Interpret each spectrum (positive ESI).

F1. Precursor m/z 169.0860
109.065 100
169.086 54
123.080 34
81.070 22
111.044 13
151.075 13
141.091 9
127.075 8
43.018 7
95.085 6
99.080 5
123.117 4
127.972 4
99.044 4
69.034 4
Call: Ion C9H13O3+, likely [M+H]+ of C9H12O3; structure open. Elutes at 183 s.
Assigned peaks: 43.018 = C2H3O+ | 81.070 = C6H9+ loss of C3H4O3 | 95.085 = C7H11+ loss of C2H2O3 | 99.080 = C6H11O+ loss of C3H2O2 | 109.065 = C7H9O+ loss of C2H4O2 | 111.044 = C6H7O2+ loss of C3H6O | 123.080 = C8H11O+ loss of CH2O2 | 127.075 = C7H11O2+ loss of C2H2O | 141.091 = C8H13O2+ loss of CO | 151.075 = C9H11O2+ loss of H2O | 169.086 = precursor
Chance of each structure for C9H12O3 [M+H]+: 3-methyl-2-(3-oxobutyl)-2H-furan-5-one, CC(=O)CCC1OC(=O)C=C1C, p=27% | 3,5-dimethyl-5-(2-oxopropyl)furan-2-one, CC(=O)CC1(C)C=C(C)C(=O)O1, p=14% | CC(=O)CCC1=C(C)COC1=O (in silico), p=5% | none of these, p=54%

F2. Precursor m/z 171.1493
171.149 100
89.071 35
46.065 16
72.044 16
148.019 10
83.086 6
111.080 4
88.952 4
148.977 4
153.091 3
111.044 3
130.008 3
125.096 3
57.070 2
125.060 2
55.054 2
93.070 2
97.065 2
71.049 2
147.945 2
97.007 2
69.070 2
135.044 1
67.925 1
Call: Ion C9H19N2O+, likely [M+H]+ of C9H18N2O; structure open. Elutes at 177 s.
Assigned peaks: 46.065 = C2H8N+ | 55.054 = C4H7+ | 57.070 = C4H9+ | 69.070 = C5H9+ | 71.049 = C4H7O+ | 72.044 = C3H6NO+ loss of C6H13N | 83.086 = C6H11+ loss of C3H8N2O | 89.071 = C3H9N2O+ loss of C6H10 | 93.070 = C7H9+ loss of C2H10N2O | 97.065 = C6H9O+ loss of C3H10N2 | 111.080 = C7H11O+ loss of C2H8N2 | 125.096 = C8H13O+ loss of CH6N2 | 171.149 = precursor
Chance of each structure for C9H18N2O [M+H]+: 3-Cyclohexyl-1,1-dimethylurea, CN(C)C(=O)NC1CCCCC1, p=45% | none of these, p=55%

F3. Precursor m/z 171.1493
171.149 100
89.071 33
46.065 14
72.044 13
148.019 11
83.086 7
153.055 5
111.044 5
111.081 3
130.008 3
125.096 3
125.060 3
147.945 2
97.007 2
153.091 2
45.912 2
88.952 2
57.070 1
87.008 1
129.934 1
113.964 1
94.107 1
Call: Ion C9H19N2O+, likely [M+H]+ of C9H18N2O; structure open. Elutes at 171 s.
Assigned peaks: 46.065 = C2H8N+ | 57.070 = C4H9+ | 72.044 = C3H6NO+ loss of C6H13N | 83.086 = C6H11+ loss of C3H8N2O | 89.071 = C3H9N2O+ loss of C6H10 | 111.081 = C7H11O+ loss of C2H8N2 | 125.096 = C8H13O+ loss of CH6N2 | 171.149 = precursor
Chance of each structure for C9H18N2O [M+H]+: 3-Cyclohexyl-1,1-dimethylurea, CN(C)C(=O)NC1CCCCC1, p=44% | none of these, p=56%

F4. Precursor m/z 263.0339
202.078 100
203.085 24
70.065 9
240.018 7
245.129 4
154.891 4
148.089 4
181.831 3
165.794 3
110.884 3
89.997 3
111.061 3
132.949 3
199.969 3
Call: Not annotated. Elutes at 171 s.

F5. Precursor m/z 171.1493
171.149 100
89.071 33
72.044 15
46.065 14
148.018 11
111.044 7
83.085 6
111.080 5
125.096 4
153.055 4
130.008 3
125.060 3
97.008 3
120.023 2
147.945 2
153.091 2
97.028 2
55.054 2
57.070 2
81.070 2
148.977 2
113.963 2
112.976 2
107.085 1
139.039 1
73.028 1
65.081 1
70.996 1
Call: Ion C9H19N2O+, likely [M+H]+ of C9H18N2O; structure open. Elutes at 183 s.
Assigned peaks: 46.065 = C2H8N+ | 55.054 = C4H7+ | 57.070 = C4H9+ | 72.044 = C3H6NO+ loss of C6H13N | 81.070 = C6H9+ loss of C3H10N2O | 83.085 = C6H11+ loss of C3H8N2O | 89.071 = C3H9N2O+ loss of C6H10 | 107.085 = C8H11+ loss of CH8N2O | 111.080 = C7H11O+ loss of C2H8N2 | 125.096 = C8H13O+ loss of CH6N2 | 171.149 = precursor
Chance of each structure for C9H18N2O [M+H]+: 3-Cyclohexyl-1,1-dimethylurea, CN(C)C(=O)NC1CCCCC1, p=44% | none of these, p=56%

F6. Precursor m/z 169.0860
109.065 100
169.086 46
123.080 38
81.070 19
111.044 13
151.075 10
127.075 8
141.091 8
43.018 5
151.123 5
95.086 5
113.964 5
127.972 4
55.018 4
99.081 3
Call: Ion C9H13O3+, likely [M+H]+ of C9H12O3; structure open. Elutes at 177 s.
Assigned peaks: 43.018 = C2H3O+ | 81.070 = C6H9+ loss of C3H4O3 | 95.086 = C7H11+ loss of C2H2O3 | 109.065 = C7H9O+ loss of C2H4O2 | 111.044 = C6H7O2+ loss of C3H6O | 123.080 = C8H11O+ loss of CH2O2 | 127.075 = C7H11O2+ loss of C2H2O | 141.091 = C8H13O2+ loss of CO | 151.075 = C9H11O2+ loss of H2O | 169.086 = precursor
Chance of each structure for C9H12O3 [M+H]+: 3-methyl-2-(3-oxobutyl)-2H-furan-5-one, CC(=O)CCC1OC(=O)C=C1C, p=27% | 3,5-dimethyl-5-(2-oxopropyl)furan-2-one, CC(=O)CC1(C)C=C(C)C(=O)O1, p=14% | CC(=O)CCC1=C(C)COC1=O (in silico), p=5% | none of these, p=54%

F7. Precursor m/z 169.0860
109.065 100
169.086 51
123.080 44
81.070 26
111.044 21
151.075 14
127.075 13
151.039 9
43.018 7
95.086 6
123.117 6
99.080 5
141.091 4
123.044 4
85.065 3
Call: Ion C9H13O3+, likely [M+H]+ of C9H12O3; structure open. Elutes at 189 s.
Assigned peaks: 43.018 = C2H3O+ | 81.070 = C6H9+ loss of C3H4O3 | 95.086 = C7H11+ loss of C2H2O3 | 99.080 = C6H11O+ loss of C3H2O2 | 109.065 = C7H9O+ loss of C2H4O2 | 111.044 = C6H7O2+ loss of C3H6O | 123.080 = C8H11O+ loss of CH2O2 | 127.075 = C7H11O2+ loss of C2H2O | 141.091 = C8H13O2+ loss of CO | 151.075 = C9H11O2+ loss of H2O | 169.086 = precursor
Chance of each structure for C9H12O3 [M+H]+: 3-methyl-2-(3-oxobutyl)-2H-furan-5-one, CC(=O)CCC1OC(=O)C=C1C, p=27% | 3,5-dimethyl-5-(2-oxopropyl)furan-2-one, CC(=O)CC1(C)C=C(C)C(=O)O1, p=14% | CC(=O)CCC1=C(C)COC1=O (in silico), p=5% | none of these, p=54%

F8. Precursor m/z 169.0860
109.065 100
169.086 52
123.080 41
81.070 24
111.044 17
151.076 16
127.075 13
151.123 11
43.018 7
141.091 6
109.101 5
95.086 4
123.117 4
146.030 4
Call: Ion C9H13O3+, likely [M+H]+ of C9H12O3; structure open. Elutes at 170 s.
Assigned peaks: 43.018 = C2H3O+ | 81.070 = C6H9+ loss of C3H4O3 | 109.065 = C7H9O+ loss of C2H4O2 | 111.044 = C6H7O2+ loss of C3H6O | 123.080 = C8H11O+ loss of CH2O2 | 127.075 = C7H11O2+ loss of C2H2O | 141.091 = C8H13O2+ loss of CO | 151.076 = C9H11O2+ loss of H2O | 169.086 = precursor
Chance of each structure for C9H12O3 [M+H]+: 3-methyl-2-(3-oxobutyl)-2H-furan-5-one, CC(=O)CCC1OC(=O)C=C1C, p=27% | 3,5-dimethyl-5-(2-oxopropyl)furan-2-one, CC(=O)CC1(C)C=C(C)C(=O)O1, p=14% | CC(=O)CCC1=C(C)COC1=O (in silico), p=5% | none of these, p=54%

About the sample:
Listed for the study as a whole: Synechococcus, environmental samples
MS platform: Orbitrap Exploris 480
Study design: An interlaboratory ring trial of LC-MS/MS on dissolved organic matter (DOM) from seawater mixed with a Synechococcus algal extract at defined proportions. The design compares sample mixes of marine DOM and algal extract, with blanks and QC mixes, to test reproducibility across laboratories.
Preparation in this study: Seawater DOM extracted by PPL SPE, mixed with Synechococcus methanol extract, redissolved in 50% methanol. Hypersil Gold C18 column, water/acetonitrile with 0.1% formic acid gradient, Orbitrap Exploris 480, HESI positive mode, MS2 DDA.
Sample metadata: material: algal extract only; method: Pos mode, MS2, Orbitrap Exploris 480, C18
Data set: DOM Interlab Ring Trial LCMS - Lab 26
